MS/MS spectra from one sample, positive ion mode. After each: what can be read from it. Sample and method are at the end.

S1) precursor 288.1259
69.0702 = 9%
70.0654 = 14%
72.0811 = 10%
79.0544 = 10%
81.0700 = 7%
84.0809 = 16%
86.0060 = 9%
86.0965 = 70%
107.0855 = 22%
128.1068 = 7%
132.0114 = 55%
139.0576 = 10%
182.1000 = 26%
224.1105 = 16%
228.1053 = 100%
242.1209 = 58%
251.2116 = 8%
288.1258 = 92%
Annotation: Ion C13H22NO4S+, likely [M+H]+ of C13H21NO4S; structure open. Estimated probability 0.88. RT = 179 s.
Peak assignments: m/z 69.0702 C5H9+; m/z 70.0654 C4H8N+; m/z 72.0811 C4H10N+; m/z 79.0544 C6H7+; m/z 81.0700 C6H9+; m/z 84.0809 C5H10N+; m/z 86.0060 C3H4NS+; m/z 86.0965 C5H12N+; m/z 107.0855 C8H11+; m/z 128.1068 C7H14NO+; m/z 132.0114 C4H6NO2S+; m/z 139.0576 C8H11S+; m/z 182.1000 C10H16NS+; m/z 224.1105 C12H18NOS+; m/z 228.1053 C11H18NO2S+; m/z 242.1209 C12H20NO2S+; m/z 288.1258 C13H22NO4S+ (precursor)

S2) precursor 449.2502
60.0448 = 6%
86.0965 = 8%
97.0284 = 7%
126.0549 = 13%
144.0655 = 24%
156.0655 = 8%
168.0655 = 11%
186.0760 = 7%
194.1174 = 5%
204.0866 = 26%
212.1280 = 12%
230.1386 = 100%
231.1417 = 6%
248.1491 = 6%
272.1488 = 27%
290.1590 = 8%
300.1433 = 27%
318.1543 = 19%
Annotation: Ion C20H37N2O9+, likely [M+H]+ of C20H36N2O9; structure open. Class: Carboxylic acids and derivatives. Estimated probability 0.98. RT = 183 s.
Peak assignments: m/z 60.0448 C2H6NO+; m/z 86.0965 C5H12N+; m/z 97.0284 C5H5O2+; m/z 126.0549 C6H8NO2+; m/z 144.0655 C6H10NO3+; m/z 156.0655 C7H10NO3+; m/z 168.0655 C8H10NO3+; m/z 186.0760 C8H12NO4+; m/z 194.1174 C11H16NO2+; m/z 204.0866 C8H14NO5+; m/z 212.1280 C11H18NO3+; m/z 230.1386 C11H20NO4+; m/z 248.1491 C11H22NO5+; m/z 272.1488 C13H22NO5+; m/z 290.1590 C13H24NO6+; m/z 300.1433 C14H22NO6+; m/z 318.1543 C14H24NO7+

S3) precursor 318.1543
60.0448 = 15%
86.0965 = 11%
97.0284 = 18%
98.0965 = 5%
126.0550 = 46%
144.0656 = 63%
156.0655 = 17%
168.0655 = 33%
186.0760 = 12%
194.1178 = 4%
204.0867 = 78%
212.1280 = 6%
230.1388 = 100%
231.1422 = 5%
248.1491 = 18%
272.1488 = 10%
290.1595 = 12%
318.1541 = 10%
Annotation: Ion formula C14H24NO7+; adduct and structure open. Estimated probability 1.00. RT = 190 s.
Peak assignments: m/z 60.0448 C2H6NO+; m/z 86.0965 C5H12N+; m/z 97.0284 C5H5O2+; m/z 98.0965 C6H12N+; m/z 126.0550 C6H8NO2+; m/z 144.0656 C6H10NO3+; m/z 156.0655 C7H10NO3+; m/z 168.0655 C8H10NO3+; m/z 186.0760 C8H12NO4+; m/z 194.1178 C11H16NO2+; m/z 204.0867 C8H14NO5+; m/z 212.1280 C11H18NO3+; m/z 230.1388 C11H20NO4+; m/z 248.1491 C11H22NO5+; m/z 272.1488 C13H22NO5+; m/z 290.1595 C13H24NO6+; m/z 318.1541 C14H24NO7+ (precursor)

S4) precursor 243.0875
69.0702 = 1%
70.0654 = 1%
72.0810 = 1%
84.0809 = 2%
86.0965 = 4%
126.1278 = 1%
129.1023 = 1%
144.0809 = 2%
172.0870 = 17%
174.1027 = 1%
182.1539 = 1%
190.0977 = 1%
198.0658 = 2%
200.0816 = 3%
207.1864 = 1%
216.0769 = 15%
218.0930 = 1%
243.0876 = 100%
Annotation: Formula C12H10N4O2, ion [M+H]+. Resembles lumichrome (Cc1cc2nc3nc(O)nc(O)c3nc2cc1C) but not peak for peak; possibly an isomer. RT = 192 s.
Peak assignments: m/z 172.0870 C10H10N3+; m/z 198.0658 C11H8N3O+; m/z 200.0816 C11H10N3O+; m/z 216.0769 C11H10N3O2+; m/z 243.0876 C12H11N4O2+ (precursor)

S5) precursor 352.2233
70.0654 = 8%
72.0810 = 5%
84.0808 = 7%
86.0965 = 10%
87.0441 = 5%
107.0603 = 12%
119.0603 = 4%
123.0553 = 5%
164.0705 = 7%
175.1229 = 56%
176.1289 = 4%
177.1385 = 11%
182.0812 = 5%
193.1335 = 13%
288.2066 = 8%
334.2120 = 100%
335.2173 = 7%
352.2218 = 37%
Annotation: Ion C18H30N3O4+, likely [M+H]+ of C18H29N3O4; structure open. Estimated probability 0.87. RT = 202 s.
Peak assignments: m/z 70.0654 C4H8N+; m/z 72.0810 C4H10N+; m/z 84.0808 C5H10N+; m/z 86.0965 C5H12N+; m/z 87.0441 C4H7O2+; m/z 107.0603 C6H7N2+; m/z 123.0553 C6H7N2O+; m/z 164.0705 C9H10NO2+; m/z 175.1229 C11H15N2+; m/z 177.1385 C11H17N2+; m/z 182.0812 C9H12NO3+; m/z 193.1335 C11H17N2O+; m/z 288.2066 C17H26N3O+; m/z 334.2120 C18H28N3O3+; m/z 352.2218 C18H30N3O4+ (precursor)

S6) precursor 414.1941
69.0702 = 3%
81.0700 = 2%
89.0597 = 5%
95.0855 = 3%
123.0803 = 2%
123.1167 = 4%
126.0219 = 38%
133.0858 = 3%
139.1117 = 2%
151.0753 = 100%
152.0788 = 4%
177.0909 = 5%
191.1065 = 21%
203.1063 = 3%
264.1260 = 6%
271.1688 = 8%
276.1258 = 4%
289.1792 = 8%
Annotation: Ion C20H32NO6S+, likely [M+H]+ of C20H31NO6S; structure open. Estimated probability 0.94. RT = 230 s.
Peak assignments: m/z 89.0597 C4H9O2+; m/z 123.1167 C9H15+; m/z 126.0219 C2H8NO3S+; m/z 151.0753 C9H11O2+; m/z 177.0909 C11H13O2+; m/z 191.1065 C12H15O2+; m/z 264.1260 C11H22NO4S+; m/z 271.1688 C18H23O2+; m/z 276.1258 C12H22NO4S+; m/z 289.1792 C18H25O3+
Chance of each structure for C20H31NO6S [M+H]+: 0.23 Cc1c(O)cc2c(c1C)OC(C)(CCCC(C)C(=O)NCCS(=O)(=O)O)CC2 (in silico); 0.77 none of these

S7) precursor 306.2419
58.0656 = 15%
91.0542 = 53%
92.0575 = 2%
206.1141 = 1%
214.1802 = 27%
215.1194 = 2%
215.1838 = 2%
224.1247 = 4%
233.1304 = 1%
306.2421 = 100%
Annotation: Ion C19H32NO2+, likely [M]+ of C19H32NO2; structure open. Estimated probability 0.98. RT = 239 s.
Peak assignments: m/z 58.0656 C3H8N+; m/z 91.0542 C7H7+; m/z 214.1802 C12H24NO2+; m/z 306.2421 C19H32NO2+ (precursor)
Chance of each structure for C19H32NO2 [M]+: 0.21 C[N+](C)(CCCCCCCCCC(=O)O)Cc1ccccc1 (in silico); 0.79 none of these

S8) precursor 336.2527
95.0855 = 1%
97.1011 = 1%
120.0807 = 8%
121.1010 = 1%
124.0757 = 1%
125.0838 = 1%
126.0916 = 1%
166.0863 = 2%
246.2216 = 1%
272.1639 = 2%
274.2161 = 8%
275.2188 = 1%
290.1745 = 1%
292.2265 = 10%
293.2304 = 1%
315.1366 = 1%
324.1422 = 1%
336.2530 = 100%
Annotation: Ion formula C20H34NO3+; adduct and structure open. Estimated probability 0.99. RT = 240 s.
Peak assignments: m/z 95.0855 C7H11+; m/z 97.1011 C7H13+; m/z 120.0807 C8H10N+; m/z 124.0757 C7H10NO+; m/z 126.0916 C7H12NO+; m/z 166.0863 C9H12NO2+; m/z 246.2216 C17H28N+; m/z 274.2161 C18H28NO+; m/z 292.2265 C18H30NO2+; m/z 336.2530 C20H34NO3+ (precursor)

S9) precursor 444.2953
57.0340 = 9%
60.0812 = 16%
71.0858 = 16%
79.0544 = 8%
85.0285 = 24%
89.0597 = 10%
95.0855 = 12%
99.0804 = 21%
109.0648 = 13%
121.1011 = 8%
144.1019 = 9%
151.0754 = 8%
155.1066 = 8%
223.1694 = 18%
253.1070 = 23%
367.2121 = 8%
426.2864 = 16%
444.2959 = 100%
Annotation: Ion C23H42NO7+, likely [M+H]+ of C23H41NO7; structure open. Class: Fatty Acyls. Estimated probability 0.81. RT = 242 s.
Peak assignments: m/z 57.0340 C3H5O+; m/z 60.0812 C3H10N+; m/z 71.0858 C5H11+; m/z 79.0544 C6H7+; m/z 85.0285 C4H5O2+; m/z 89.0597 C4H9O2+; m/z 95.0855 C7H11+; m/z 99.0804 C6H11O+; m/z 109.0648 C7H9O+; m/z 144.1019 C7H14NO2+; m/z 151.0754 C9H11O2+; m/z 155.1066 C9H15O2+; m/z 223.1694 C14H23O2+; m/z 367.2121 C20H31O6+; m/z 426.2864 C23H40NO6+; m/z 444.2959 C23H42NO7+ (precursor)

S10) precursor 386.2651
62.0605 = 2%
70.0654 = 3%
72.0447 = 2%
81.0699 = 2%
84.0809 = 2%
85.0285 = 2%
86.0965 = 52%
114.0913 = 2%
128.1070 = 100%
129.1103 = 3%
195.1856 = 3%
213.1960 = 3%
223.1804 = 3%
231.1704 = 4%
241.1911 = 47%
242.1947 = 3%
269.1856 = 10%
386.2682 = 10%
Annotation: Ion C19H36N3O5+, likely [M+H]+ of C19H35N3O5; structure open. Estimated probability 0.74. RT = 244 s.
Peak assignments: m/z 86.0965 C5H12N+; m/z 128.1070 C7H14NO+; m/z 231.1704 C11H23N2O3+; m/z 241.1911 C13H25N2O2+; m/z 269.1856 C14H25N2O3+; m/z 386.2682 C19H36N3O5+ (precursor)

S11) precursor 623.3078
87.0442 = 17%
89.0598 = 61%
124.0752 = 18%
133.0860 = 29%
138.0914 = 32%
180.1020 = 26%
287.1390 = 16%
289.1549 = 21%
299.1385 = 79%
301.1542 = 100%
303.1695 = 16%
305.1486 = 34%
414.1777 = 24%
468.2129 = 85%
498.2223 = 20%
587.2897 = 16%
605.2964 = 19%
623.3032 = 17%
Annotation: Ion C33H43N4O8+, likely [M+H]+ of C33H42N4O8; structure open. Class: Tetrapyrroles and derivatives. Estimated probability 0.93. RT = 266 s.
Peak assignments: m/z 87.0442 C4H7O2+; m/z 124.0752 C7H10NO+; m/z 138.0914 C8H12NO+; m/z 180.1020 C10H14NO2+; m/z 287.1390 C16H19N2O3+; m/z 289.1549 C16H21N2O3+; m/z 299.1385 C17H19N2O3+; m/z 301.1542 C17H21N2O3+; m/z 303.1695 C17H23N2O3+; m/z 305.1486 C16H21N2O4+; m/z 414.1777 C22H26N2O6+•; m/z 468.2129 C25H30N3O6+; m/z 498.2223 C26H32N3O7+; m/z 605.2964 C33H41N4O7+; m/z 623.3032 C33H43N4O8+ (precursor)

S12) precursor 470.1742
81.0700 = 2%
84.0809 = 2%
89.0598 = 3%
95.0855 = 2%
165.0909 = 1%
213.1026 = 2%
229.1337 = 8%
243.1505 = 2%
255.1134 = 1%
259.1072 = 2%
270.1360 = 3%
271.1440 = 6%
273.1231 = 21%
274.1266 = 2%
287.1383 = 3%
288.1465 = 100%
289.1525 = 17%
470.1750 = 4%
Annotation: Unassigned. RT = 268 s

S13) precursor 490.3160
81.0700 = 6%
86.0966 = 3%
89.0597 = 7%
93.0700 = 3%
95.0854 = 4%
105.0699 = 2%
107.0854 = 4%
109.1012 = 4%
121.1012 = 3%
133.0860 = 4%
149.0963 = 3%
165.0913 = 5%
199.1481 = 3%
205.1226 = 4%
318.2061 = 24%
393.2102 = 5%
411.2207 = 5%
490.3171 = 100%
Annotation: Ion formula C28H44NO6+; adduct and structure open. Estimated probability 0.99. RT = 268 s.
Peak assignments: m/z 81.0700 C6H9+; m/z 86.0966 C5H12N+; m/z 93.0700 C7H9+; m/z 95.0854 C7H11+; m/z 105.0699 C8H9+; m/z 107.0854 C8H11+; m/z 109.1012 C8H13+; m/z 149.0963 C10H13O+; m/z 165.0913 C10H13O2+; m/z 199.1481 C15H19+; m/z 205.1226 C13H17O2+; m/z 318.2061 C19H28NO3+; m/z 490.3171 C28H44NO6+ (precursor)

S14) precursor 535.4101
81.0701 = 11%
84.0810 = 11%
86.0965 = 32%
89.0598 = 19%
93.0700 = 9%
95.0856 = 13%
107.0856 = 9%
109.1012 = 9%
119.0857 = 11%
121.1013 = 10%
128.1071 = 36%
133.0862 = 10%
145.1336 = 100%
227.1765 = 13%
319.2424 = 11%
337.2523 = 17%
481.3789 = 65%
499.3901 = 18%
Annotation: Ion C31H55N2O5+, likely [M+H]+ of C31H54N2O5; structure open. Estimated probability 0.81. RT = 281 s.
Peak assignments: m/z 81.0701 C6H9+; m/z 84.0810 C5H10N+; m/z 86.0965 C5H12N+; m/z 93.0700 C7H9+; m/z 95.0856 C7H11+; m/z 107.0856 C8H11+; m/z 109.1012 C8H13+; m/z 119.0857 C9H11+; m/z 128.1071 C7H14NO+; m/z 145.1336 C7H17N2O+; m/z 481.3789 C31H49N2O2+; m/z 499.3901 C31H51N2O3+

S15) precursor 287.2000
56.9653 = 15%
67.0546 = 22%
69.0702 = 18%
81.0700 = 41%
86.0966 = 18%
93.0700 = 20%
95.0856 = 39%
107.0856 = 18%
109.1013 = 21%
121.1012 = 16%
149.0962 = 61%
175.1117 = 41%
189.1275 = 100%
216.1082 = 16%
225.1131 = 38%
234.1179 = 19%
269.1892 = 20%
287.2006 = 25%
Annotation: The ion is best explained as C19H27O2+. RT = 286 s.
Peak assignments: m/z 67.0546 C5H7+; m/z 69.0702 C5H9+; m/z 81.0700 C6H9+; m/z 93.0700 C7H9+; m/z 95.0856 C7H11+; m/z 107.0856 C8H11+; m/z 109.1013 C8H13+; m/z 149.0962 C10H13O+; m/z 175.1117 C12H15O+; m/z 189.1275 C13H17O+; m/z 269.1892 C19H25O+; m/z 287.2006 C19H27O2+ (precursor)

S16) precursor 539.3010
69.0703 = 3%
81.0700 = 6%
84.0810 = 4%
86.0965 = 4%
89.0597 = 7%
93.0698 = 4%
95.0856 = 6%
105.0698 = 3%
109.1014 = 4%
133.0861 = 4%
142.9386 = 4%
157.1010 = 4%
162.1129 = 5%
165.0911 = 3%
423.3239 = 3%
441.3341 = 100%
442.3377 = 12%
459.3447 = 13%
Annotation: Ion C27H48NaO7S+, likely [M+Na]+ of C27H48O7S; structure open. Estimated probability 0.96. RT = 291 s.
Peak assignments: m/z 81.0700 C6H9+; m/z 95.0856 C7H11+; m/z 109.1014 C8H13+; m/z 157.1010 C12H13+; m/z 441.3341 C27H46NaO3+; m/z 459.3447 C27H48NaO4+

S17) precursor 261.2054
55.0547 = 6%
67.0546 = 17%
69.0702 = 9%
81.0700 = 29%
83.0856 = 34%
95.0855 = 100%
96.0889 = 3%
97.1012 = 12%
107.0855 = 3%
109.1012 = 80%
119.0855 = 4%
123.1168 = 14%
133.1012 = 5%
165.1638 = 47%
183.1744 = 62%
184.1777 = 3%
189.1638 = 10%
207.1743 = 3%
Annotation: Ion C14H29O4+, likely [M+H]+ of C14H28O4; structure open. Estimated probability 0.98. RT = 292 s.
Peak assignments: m/z 55.0547 C4H7+; m/z 67.0546 C5H7+; m/z 69.0702 C5H9+; m/z 81.0700 C6H9+; m/z 83.0856 C6H11+; m/z 95.0855 C7H11+; m/z 97.1012 C7H13+; m/z 109.1012 C8H13+; m/z 123.1168 C9H15+; m/z 165.1638 C12H21+; m/z 183.1744 C12H23O+; m/z 189.1638 C14H21+
Chance of each structure for C14H28O4 [M+H]+: 0.17 3,11-dihydroxy-6,8-dimethyldodecanoic acid, CC(O)CCC(C)CC(C)CCC(O)CC(=O)O; 0.07 3,14-dihydroxymyristic acid, O=C(O)CC(O)CCCCCCCCCCCO; 0.06 CCCCCCCCCC(O)CC(O)CC(=O)O (in silico); 0.04 Ipurolic acid, CCCC(O)CCCCCCCC(O)CC(=O)O; 0.03 3,5-dihydroxy-6,8,8-trimethylundecanoic acid, CCCC(C)(C)CC(C)C(O)CC(O)CC(=O)O; 0.63 none of these

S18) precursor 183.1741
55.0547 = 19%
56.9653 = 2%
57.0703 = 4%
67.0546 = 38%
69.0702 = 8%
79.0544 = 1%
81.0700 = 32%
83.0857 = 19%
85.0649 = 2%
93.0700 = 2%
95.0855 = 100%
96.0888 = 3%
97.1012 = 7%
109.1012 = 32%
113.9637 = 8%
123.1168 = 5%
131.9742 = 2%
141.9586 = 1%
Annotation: Ion formula C12H23O+; adduct and structure open. Estimated probability 1.00. May be an in-source fragment of S17. RT = 293 s.
Peak assignments: m/z 55.0547 C4H7+; m/z 67.0546 C5H7+; m/z 69.0702 C5H9+; m/z 81.0700 C6H9+; m/z 83.0857 C6H11+; m/z 95.0855 C7H11+; m/z 97.1012 C7H13+; m/z 109.1012 C8H13+; m/z 123.1168 C9H15+

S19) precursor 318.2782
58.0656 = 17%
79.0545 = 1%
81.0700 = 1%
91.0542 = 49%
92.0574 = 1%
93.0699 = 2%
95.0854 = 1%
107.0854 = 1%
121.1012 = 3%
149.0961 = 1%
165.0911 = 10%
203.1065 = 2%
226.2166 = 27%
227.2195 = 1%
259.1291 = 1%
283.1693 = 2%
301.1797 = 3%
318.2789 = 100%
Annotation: Ion C21H36NO+, likely [M]+ of C21H36NO; structure open. Class: Benzene and substituted derivatives. Estimated probability 0.92. RT = 295 s.
Peak assignments: m/z 58.0656 C3H8N+; m/z 91.0542 C7H7+; m/z 226.2166 C14H28NO+; m/z 318.2789 C21H36NO+ (precursor)
Chance of each structure for C21H36NO [M]+: 0.23 CC(=O)CCCCCCCCCC[N+](C)(C)Cc1ccccc1 (in silico); 0.77 none of these

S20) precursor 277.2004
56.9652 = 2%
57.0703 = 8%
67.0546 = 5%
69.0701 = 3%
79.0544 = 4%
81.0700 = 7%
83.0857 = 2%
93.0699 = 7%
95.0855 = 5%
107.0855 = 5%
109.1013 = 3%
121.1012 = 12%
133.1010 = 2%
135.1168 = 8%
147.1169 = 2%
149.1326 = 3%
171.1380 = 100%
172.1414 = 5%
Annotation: Ion C14H29O5+, likely [M+H]+ of C14H28O5; structure open. Class: Fatty Acyls. Estimated probability 0.96. RT = 301 s.
Peak assignments: m/z 57.0703 C4H9+; m/z 67.0546 C5H7+; m/z 81.0700 C6H9+; m/z 93.0699 C7H9+; m/z 95.0855 C7H11+; m/z 107.0855 C8H11+; m/z 135.1168 C10H15+; m/z 171.1380 C10H19O2+

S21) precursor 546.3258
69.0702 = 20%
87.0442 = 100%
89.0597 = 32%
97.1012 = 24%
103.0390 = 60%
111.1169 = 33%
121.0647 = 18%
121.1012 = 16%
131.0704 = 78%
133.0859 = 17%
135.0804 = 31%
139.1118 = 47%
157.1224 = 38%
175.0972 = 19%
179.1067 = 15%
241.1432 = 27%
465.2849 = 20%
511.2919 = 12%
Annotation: Ion C27H48NO10+, likely [M+NH4]+ of C27H44O10; structure open. Estimated probability 0.97. RT = 306 s.
Peak assignments: m/z 69.0702 C5H9+; m/z 87.0442 C4H7O2+; m/z 89.0597 C4H9O2+; m/z 97.1012 C7H13+; m/z 103.0390 C4H7O3+; m/z 111.1169 C8H15+; m/z 121.0647 C8H9O+; m/z 131.0704 C6H11O3+; m/z 135.0804 C9H11O+; m/z 139.1118 C9H15O+; m/z 157.1224 C9H17O2+; m/z 175.0972 C8H15O4+; m/z 179.1067 C11H15O2+; m/z 241.1432 C13H21O4+; m/z 465.2849 C26H41O7+; m/z 511.2919 C27H43O9+

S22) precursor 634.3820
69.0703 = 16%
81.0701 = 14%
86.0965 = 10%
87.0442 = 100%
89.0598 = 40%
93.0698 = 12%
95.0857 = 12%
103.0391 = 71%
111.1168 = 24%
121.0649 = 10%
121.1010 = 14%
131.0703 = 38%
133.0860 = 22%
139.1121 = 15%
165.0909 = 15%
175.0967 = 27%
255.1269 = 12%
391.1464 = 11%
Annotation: Ion C31H56NO12+, likely [M+NH4]+ of C31H52O12; structure open. Estimated probability 0.95. RT = 309 s.
Peak assignments: m/z 69.0703 C5H9+; m/z 81.0701 C6H9+; m/z 87.0442 C4H7O2+; m/z 89.0598 C4H9O2+; m/z 93.0698 C7H9+; m/z 95.0857 C7H11+; m/z 103.0391 C4H7O3+; m/z 111.1168 C8H15+; m/z 121.0649 C8H9O+; m/z 131.0703 C6H11O3+; m/z 139.1121 C9H15O+; m/z 165.0909 C10H13O2+; m/z 175.0967 C8H15O4+; m/z 391.1464 C16H25NO10+•

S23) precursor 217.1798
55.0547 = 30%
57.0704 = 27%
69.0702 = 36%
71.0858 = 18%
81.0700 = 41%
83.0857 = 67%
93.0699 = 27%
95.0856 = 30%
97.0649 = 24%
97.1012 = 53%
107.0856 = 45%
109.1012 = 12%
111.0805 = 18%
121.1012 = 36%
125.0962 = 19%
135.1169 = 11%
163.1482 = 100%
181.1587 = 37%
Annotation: Ion C12H25O3+, likely [M+H]+ of C12H24O3; structure open. Estimated probability 0.99. RT = 309 s.
Peak assignments: m/z 55.0547 C4H7+; m/z 57.0704 C4H9+; m/z 69.0702 C5H9+; m/z 71.0858 C5H11+; m/z 81.0700 C6H9+; m/z 83.0857 C6H11+; m/z 93.0699 C7H9+; m/z 95.0856 C7H11+; m/z 97.0649 C6H9O+; m/z 97.1012 C7H13+; m/z 107.0856 C8H11+; m/z 109.1012 C8H13+; m/z 111.0805 C7H11O+; m/z 135.1169 C10H15+; m/z 163.1482 C12H19+; m/z 181.1587 C12H21O+

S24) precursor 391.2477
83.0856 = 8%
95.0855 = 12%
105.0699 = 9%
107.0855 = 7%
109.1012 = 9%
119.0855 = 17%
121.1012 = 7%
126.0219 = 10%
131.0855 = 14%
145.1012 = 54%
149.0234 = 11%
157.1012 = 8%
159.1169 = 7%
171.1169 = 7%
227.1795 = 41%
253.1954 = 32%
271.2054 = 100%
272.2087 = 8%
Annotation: Level 3: related to the [M+H]+ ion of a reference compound, CC(=O)OC1CCC2(C)C(=CCC3C2CCC2(C)C3CC3OC32C(C)OC(C)=O)C1, with -C2H2 (-26.0157 Da). So [M+H]+ of C23H34O5. Treat the relationship as a lead only. RT = 312 s.
Peak assignments: m/z 83.0856 C6H11+; m/z 95.0855 C7H11+; m/z 105.0699 C8H9+; m/z 107.0855 C8H11+; m/z 109.1012 C8H13+; m/z 119.0855 C9H11+; m/z 131.0855 C10H11+; m/z 145.1012 C11H13+; m/z 157.1012 C12H13+; m/z 159.1169 C12H15+; m/z 171.1169 C13H15+; m/z 227.1795 C17H23+; m/z 253.1954 C19H25+; m/z 271.2054 C19H27O+

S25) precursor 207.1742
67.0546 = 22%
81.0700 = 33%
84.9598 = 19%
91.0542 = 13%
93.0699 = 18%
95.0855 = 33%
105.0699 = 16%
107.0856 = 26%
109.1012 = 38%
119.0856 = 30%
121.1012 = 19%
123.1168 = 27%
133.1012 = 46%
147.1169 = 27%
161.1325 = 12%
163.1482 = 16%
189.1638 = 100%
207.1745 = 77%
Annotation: Ion formula C14H23O+; adduct and structure open. Estimated probability 1.00. RT = 315 s.
Peak assignments: m/z 67.0546 C5H7+; m/z 81.0700 C6H9+; m/z 91.0542 C7H7+; m/z 93.0699 C7H9+; m/z 95.0855 C7H11+; m/z 105.0699 C8H9+; m/z 107.0856 C8H11+; m/z 109.1012 C8H13+; m/z 119.0856 C9H11+; m/z 123.1168 C9H15+; m/z 147.1169 C11H15+; m/z 161.1325 C12H17+; m/z 163.1482 C12H19+; m/z 189.1638 C14H21+; m/z 207.1745 C14H23O+ (precursor)

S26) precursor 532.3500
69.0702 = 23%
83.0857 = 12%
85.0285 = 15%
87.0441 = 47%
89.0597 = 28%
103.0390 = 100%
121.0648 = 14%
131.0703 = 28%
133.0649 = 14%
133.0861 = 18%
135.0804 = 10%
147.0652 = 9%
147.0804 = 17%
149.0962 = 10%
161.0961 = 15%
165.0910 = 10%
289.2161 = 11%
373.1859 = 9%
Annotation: Ion C27H50NO9+, likely [M+NH4]+ of C27H46O9; structure open. Estimated probability 0.91. RT = 316 s.
Peak assignments: m/z 69.0702 C5H9+; m/z 83.0857 C6H11+; m/z 85.0285 C4H5O2+; m/z 87.0441 C4H7O2+; m/z 89.0597 C4H9O2+; m/z 103.0390 C4H7O3+; m/z 121.0648 C8H9O+; m/z 131.0703 C6H11O3+; m/z 133.0649 C9H9O+; m/z 135.0804 C9H11O+; m/z 147.0652 C6H11O4+; m/z 147.0804 C10H11O+; m/z 149.0962 C10H13O+; m/z 161.0961 C11H13O+; m/z 165.0910 C10H13O2+; m/z 289.2161 C19H29O2+; m/z 373.1859 C18H29O8+

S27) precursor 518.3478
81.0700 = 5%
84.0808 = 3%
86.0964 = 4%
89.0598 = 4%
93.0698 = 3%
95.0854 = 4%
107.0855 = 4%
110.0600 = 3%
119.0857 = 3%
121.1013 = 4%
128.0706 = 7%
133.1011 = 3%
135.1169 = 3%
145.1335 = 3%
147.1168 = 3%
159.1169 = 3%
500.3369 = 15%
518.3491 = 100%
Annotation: Ion formula probably C30H48NO6+. Estimated probability 0.83. RT = 317 s.
Peak assignments: m/z 81.0700 C6H9+; m/z 84.0808 C5H10N+; m/z 86.0964 C5H12N+; m/z 93.0698 C7H9+; m/z 95.0854 C7H11+; m/z 107.0855 C8H11+; m/z 110.0600 C6H8NO+; m/z 119.0857 C9H11+; m/z 128.0706 C6H10NO2+; m/z 135.1169 C10H15+; m/z 147.1168 C11H15+; m/z 159.1169 C12H15+; m/z 500.3369 C30H46NO5+; m/z 518.3491 C30H48NO6+ (precursor)

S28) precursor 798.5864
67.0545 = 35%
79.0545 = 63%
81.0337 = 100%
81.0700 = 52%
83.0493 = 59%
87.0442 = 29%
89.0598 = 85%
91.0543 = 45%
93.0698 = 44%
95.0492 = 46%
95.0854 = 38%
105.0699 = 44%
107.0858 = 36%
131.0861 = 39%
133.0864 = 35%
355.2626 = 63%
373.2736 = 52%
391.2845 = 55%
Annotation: Ion formula C48H80NO8+; adduct and structure open. This ion alone may not settle the call. Estimated probability 0.95. RT = 320 s.
Peak assignments: m/z 67.0545 C5H7+; m/z 79.0545 C6H7+; m/z 81.0337 C5H5O+; m/z 81.0700 C6H9+; m/z 83.0493 C5H7O+; m/z 87.0442 C4H7O2+; m/z 91.0543 C7H7+; m/z 93.0698 C7H9+; m/z 95.0492 C6H7O+; m/z 95.0854 C7H11+; m/z 105.0699 C8H9+; m/z 107.0858 C8H11+; m/z 131.0861 C10H11+; m/z 355.2626 C24H35O2+; m/z 373.2736 C24H37O3+; m/z 391.2845 C24H39O4+

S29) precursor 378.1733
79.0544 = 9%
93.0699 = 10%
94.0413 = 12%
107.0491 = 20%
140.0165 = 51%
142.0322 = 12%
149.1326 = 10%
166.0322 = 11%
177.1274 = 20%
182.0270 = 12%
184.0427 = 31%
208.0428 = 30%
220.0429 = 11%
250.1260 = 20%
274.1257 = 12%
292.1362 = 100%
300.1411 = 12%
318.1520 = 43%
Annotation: Ion C20H28NO4S+, likely [M+H]+ of C20H27NO4S; structure open. Estimated probability 0.82. RT = 322 s.
Peak assignments: m/z 79.0544 C6H7+; m/z 93.0699 C7H9+; m/z 94.0413 C6H6O+•; m/z 107.0491 C7H7O+; m/z 140.0165 C6H6NOS+; m/z 142.0322 C6H8NOS+; m/z 149.1326 C11H17+; m/z 166.0322 C8H8NOS+; m/z 177.1274 C12H17O+; m/z 182.0270 C8H8NO2S+; m/z 184.0427 C8H10NO2S+; m/z 208.0428 C10H10NO2S+; m/z 220.0429 C11H10NO2S+; m/z 250.1260 C14H20NOS+; m/z 274.1257 C16H20NOS+; m/z 292.1362 C16H22NO2S+; m/z 300.1411 C18H22NOS+; m/z 318.1520 C18H24NO2S+

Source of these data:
Organism: Homo sapiens
Instrument: Q Exactive
Study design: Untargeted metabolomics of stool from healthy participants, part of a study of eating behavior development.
Material: stool
Method: C18 RP-UHPLC, Q Exactive, positive mode
Extract: ethanol-water (9:1)
Clinical group: healthy
Project: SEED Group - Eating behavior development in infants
